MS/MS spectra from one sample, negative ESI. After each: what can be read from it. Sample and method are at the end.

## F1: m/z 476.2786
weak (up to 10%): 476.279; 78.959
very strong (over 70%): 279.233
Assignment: lysophosphatidylethanolamine; LPE 18:2; C23H44NO7P; [M-H]-. CE 27.5.
Peak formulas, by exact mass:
- 78.959: O3P-
- 279.233: C18H31O2- (loss of C5H12NO5P)
- 476.279: precursor

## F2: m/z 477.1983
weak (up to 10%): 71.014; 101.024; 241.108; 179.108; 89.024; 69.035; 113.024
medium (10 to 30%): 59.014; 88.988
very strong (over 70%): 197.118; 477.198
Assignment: Ion formula C21H33O12-; adduct and structure open. CE 27.5.
Peak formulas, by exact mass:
- 59.014: C2H3O2-
- 69.035: C4H5O-
- 71.014: C3H3O2-
- 88.988: C2HO4-
- 89.024: C3H5O3-
- 101.024: C4H5O3-
- 113.024: C5H5O3-
- 179.108: C11H15O2-
- 197.118: C11H17O3-
- 241.108: C12H17O5-
- 477.198: precursor

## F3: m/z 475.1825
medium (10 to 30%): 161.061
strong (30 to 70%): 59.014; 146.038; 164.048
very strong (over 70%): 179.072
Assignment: Ion formula C21H31O12-; adduct and structure open. CE 27.5.
Peak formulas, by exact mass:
- 59.014: C2H3O2-
- 146.038: C9H6O2-•
- 161.061: C10H9O2-
- 164.048: C9H8O3-•
- 179.072: C10H11O3-

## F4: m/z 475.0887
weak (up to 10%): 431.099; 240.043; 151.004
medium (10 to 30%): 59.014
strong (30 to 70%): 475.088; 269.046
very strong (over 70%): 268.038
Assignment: Likely formula C22H20O12 ([M-H]-, ion C22H19O12-). CE 27.5.
Peak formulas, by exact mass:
- 59.014: C2H3O2-
- 268.038: C15H8O5-•
- 269.046: C15H9O5-
- 431.099: C21H19O10- (loss of CO2)
- 475.088: precursor

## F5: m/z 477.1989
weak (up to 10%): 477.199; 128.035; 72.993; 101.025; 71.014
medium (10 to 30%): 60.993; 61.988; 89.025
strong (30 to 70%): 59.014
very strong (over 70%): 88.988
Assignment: Ion formula C21H33O12-; adduct and structure open. CE 27.5.
Peak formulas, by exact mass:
- 59.014: C2H3O2-
- 60.993: CHO3-
- 71.014: C3H3O2-
- 72.993: C2HO3-
- 88.988: C2HO4-
- 89.025: C3H5O3-
- 101.025: C4H5O3-
- 477.199: precursor

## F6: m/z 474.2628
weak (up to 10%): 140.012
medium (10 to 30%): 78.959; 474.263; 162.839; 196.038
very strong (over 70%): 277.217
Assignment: Lipid: LPE 18:3 (C23H42NO7P, [M-H]-). CE 27.5.
Peak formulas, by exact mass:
- 78.959: O3P-
- 140.012: C2H7NO4P-
- 196.038: C5H11NO5P-
- 277.217: C18H29O2- (loss of C5H12NO5P)
- 474.263: precursor

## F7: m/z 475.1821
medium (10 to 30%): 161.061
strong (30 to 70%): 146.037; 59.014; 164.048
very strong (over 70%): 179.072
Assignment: Ion formula C21H31O12-; adduct and structure open. CE 27.5.
Peak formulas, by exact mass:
- 59.014: C2H3O2-
- 146.037: C9H6O2-•
- 161.061: C10H9O2-
- 164.048: C9H8O3-•
- 179.072: C10H11O3-

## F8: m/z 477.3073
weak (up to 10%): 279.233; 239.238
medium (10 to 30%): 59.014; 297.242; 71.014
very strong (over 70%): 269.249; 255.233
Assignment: Ion formula probably C24H45O9-. CE 27.5.
Peak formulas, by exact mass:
- 59.014: C2H3O2-
- 71.014: C3H3O2-
- 239.238: C16H31O-
- 255.233: C16H31O2-
- 269.249: C17H33O2-
- 279.233: C18H31O2- (loss of C6H14O7)

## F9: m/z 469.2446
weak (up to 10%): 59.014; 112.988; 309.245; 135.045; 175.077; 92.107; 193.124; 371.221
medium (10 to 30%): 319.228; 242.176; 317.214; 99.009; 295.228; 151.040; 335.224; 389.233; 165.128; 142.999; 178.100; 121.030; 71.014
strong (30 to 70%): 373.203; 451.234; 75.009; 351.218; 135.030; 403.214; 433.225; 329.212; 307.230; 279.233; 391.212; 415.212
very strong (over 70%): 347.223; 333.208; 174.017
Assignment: Likely formula C24H38O9 ([M-H]-, ion C24H37O9-). CE 27.5.
Peak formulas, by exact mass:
- 59.014: C2H3O2-
- 71.014: C3H3O2-
- 75.009: C2H3O3-
- 99.009: C4H3O3-
- 112.988: C4HO4-
- 121.030: C7H5O2-
- 135.030: C4H7O5-
- 135.045: C8H7O2-
- 142.999: C5H3O5-
- 151.040: C8H7O3-
- 165.128: C11H17O-
- 174.017: C6H6O6-•
- 175.077: C11H11O2-
- 178.100: C11H14O2-•
- 193.124: C12H17O2-
- 279.233: C18H31O2- (loss of C6H6O7)
- 295.228: C18H31O3- (loss of C6H6O6)
- 309.245: C19H33O3- (loss of C5H4O6)
- 317.214: C20H29O3- (loss of C4H8O6)
- 319.228: C20H31O3- (loss of C4H6O6)
- 329.212: C21H29O3- (loss of C3H8O6)
- 333.208: C20H29O4- (loss of C4H8O5)
- 335.224: C20H31O4- (loss of C4H6O5)
- 347.223: C21H31O4- (loss of C3H6O5)
- 351.218: C20H31O5- (loss of C4H6O4)
- 373.203: C22H29O5- (loss of C2H8O4)
- 389.233: C23H33O5- (loss of CH4O4)
- 391.212: C22H31O6- (loss of C2H6O3)
- 403.214: C23H31O6- (loss of CH6O3)
- 415.212: C24H31O6- (loss of 3 H2O)
- 433.225: C24H33O7- (loss of 2 H2O)
- 451.234: C24H35O8- (loss of H2O)

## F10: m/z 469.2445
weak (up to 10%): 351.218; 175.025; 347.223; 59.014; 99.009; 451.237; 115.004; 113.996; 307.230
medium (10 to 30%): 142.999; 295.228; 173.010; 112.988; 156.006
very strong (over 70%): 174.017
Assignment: Likely formula C24H38O9 ([M-H]-, ion C24H37O9-). CE 27.5.
Peak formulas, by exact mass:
- 59.014: C2H3O2-
- 99.009: C4H3O3-
- 112.988: C4HO4-
- 115.004: C4H3O4-
- 142.999: C5H3O5-
- 156.006: C6H4O5-•
- 173.010: C6H5O6-
- 174.017: C6H6O6-•
- 175.025: C6H7O6-
- 295.228: C18H31O3- (loss of C6H6O6)
- 347.223: C21H31O4- (loss of C3H6O5)
- 351.218: C20H31O5- (loss of C4H6O4)

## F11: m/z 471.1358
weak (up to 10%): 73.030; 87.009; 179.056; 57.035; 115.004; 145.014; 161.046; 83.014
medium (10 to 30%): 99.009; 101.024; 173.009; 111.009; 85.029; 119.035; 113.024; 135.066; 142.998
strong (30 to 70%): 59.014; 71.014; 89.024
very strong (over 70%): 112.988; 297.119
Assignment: Ion formula C17H27O15-; adduct and structure open. CE 27.5.
Peak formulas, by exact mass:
- 57.035: C3H5O-
- 59.014: C2H3O2-
- 71.014: C3H3O2-
- 73.030: C3H5O2-
- 83.014: C4H3O2-
- 85.029: C4H5O2-
- 87.009: C3H3O3-
- 89.024: C3H5O3-
- 99.009: C4H3O3-
- 101.024: C4H5O3-
- 111.009: C5H3O3-
- 112.988: C4HO4-
- 113.024: C5H5O3-
- 115.004: C4H3O4-
- 119.035: C4H7O4-
- 135.066: C5H11O4-
- 142.998: C5H3O5-
- 145.014: C5H5O5-
- 161.046: C6H9O5-
- 173.009: C6H5O6-
- 179.056: C6H11O6-
- 297.119: C11H21O9- (loss of C6H6O6)

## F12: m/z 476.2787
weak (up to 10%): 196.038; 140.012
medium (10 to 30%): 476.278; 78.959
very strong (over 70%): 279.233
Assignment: Fragments are those of a lysophosphatidylethanolamine. Mass fits LPE 18:2, C23H44NO7P, as [M-H]-. CE 27.5.
Peak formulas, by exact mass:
- 78.959: O3P-
- 140.012: C2H7NO4P-
- 196.038: C5H11NO5P-
- 279.233: C18H31O2- (loss of C5H12NO5P)
- 476.278: precursor

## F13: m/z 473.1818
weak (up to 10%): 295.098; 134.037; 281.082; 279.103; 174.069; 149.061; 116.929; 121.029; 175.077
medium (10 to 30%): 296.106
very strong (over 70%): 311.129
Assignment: Likely formula C25H30O9 ([M-H]-, ion C25H29O9-). CE 27.5.
Peak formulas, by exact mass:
- 121.029: C7H5O2-
- 149.061: C9H9O2-
- 175.077: C11H11O2-
- 279.103: C18H15O3- (loss of C7H14O6)
- 281.082: C17H13O4- (loss of C8H16O5)
- 295.098: C18H15O4- (loss of C7H14O5)
- 296.106: C18H16O4-•
- 311.129: C19H19O4- (loss of C6H10O5)

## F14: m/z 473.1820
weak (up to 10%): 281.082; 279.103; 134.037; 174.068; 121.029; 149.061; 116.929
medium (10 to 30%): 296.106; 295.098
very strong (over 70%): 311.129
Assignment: Likely formula C25H30O9 ([M-H]-, ion C25H29O9-). CE 27.5.
Peak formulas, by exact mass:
- 121.029: C7H5O2-
- 149.061: C9H9O2-
- 279.103: C18H15O3- (loss of C7H14O6)
- 281.082: C17H13O4- (loss of C8H16O5)
- 295.098: C18H15O4- (loss of C7H14O5)
- 296.106: C18H16O4-•
- 311.129: C19H19O4- (loss of C6H10O5)

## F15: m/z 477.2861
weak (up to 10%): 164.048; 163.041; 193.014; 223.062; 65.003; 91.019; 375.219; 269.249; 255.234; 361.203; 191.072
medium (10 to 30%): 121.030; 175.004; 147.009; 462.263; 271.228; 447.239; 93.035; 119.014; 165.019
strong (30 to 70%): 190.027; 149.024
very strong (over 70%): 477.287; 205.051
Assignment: Ion formula C27H41O7-; adduct and structure open. Class: Cinnamic acids and derivatives. CE 27.5.
Peak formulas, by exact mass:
- 65.003: C4HO-
- 93.035: C6H5O-
- 121.030: C7H5O2-
- 149.024: C8H5O3-
- 163.041: C9H7O3-
- 164.048: C9H8O3-•
- 165.019: C8H5O4-
- 190.027: C10H6O4-•
- 191.072: C11H11O3-
- 193.014: C9H5O5-
- 205.051: C11H9O4-
- 223.062: C11H11O5-
- 255.234: C16H31O2-
- 269.249: C17H33O2-
- 271.228: C16H31O3-
- 361.203: C21H29O5- (loss of C6H12O2)
- 375.219: C22H31O5- (loss of C5H10O2)
- 447.239: C25H35O7- (loss of C2H6)
- 462.263: C26H38O7-•
- 477.287: precursor

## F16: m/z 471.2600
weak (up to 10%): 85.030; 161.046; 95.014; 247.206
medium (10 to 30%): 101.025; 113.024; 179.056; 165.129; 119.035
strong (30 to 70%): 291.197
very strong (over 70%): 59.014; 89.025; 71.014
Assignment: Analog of 12:4+3O fatty acyl hexoside (O=C(O)CC1CCC(=O)C1CC=CCCOC1OC(CO)C(O)C(O)C1O); mass difference +84.0939, +C6H12. So [M-H]- of C24H40O9. The formula is firmer than the structure. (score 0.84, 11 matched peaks). CE 27.5.
Peak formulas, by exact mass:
- 59.014: C2H3O2-
- 71.014: C3H3O2-
- 85.030: C4H5O2-
- 89.025: C3H5O3-
- 95.014: C5H3O2-
- 101.025: C4H5O3-
- 113.024: C5H5O3-
- 119.035: C4H7O4-
- 247.206: C17H27O-
- 291.197: C18H27O3- (loss of C6H12O6)

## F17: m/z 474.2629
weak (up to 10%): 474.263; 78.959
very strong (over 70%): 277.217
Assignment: Level 3: LPE 18:3 | C23H42NO7P | [M-H]-. CE 27.5.
Peak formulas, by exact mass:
- 78.959: O3P-
- 277.217: C18H29O2- (loss of C5H12NO5P)
- 474.263: precursor

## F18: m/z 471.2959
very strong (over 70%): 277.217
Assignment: Ion formula C25H43O8-; adduct and structure open. CE 27.5.
Peak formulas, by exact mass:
- 277.217: C18H29O2- (loss of C7H14O6)
Structure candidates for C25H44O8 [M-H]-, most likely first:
- 15% Cordyglycoside A, CCCCCCCC(C=CC=CCCCCCC(=O)O)OC1OC(CO)C(OC)C(O)C1O
- 85% none of these

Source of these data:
Study organism: Cycas revoluta
Instrument: Q Exactive
Title: Reference metabolome of Cycas revoluta, several tissues, redundant spectra removed
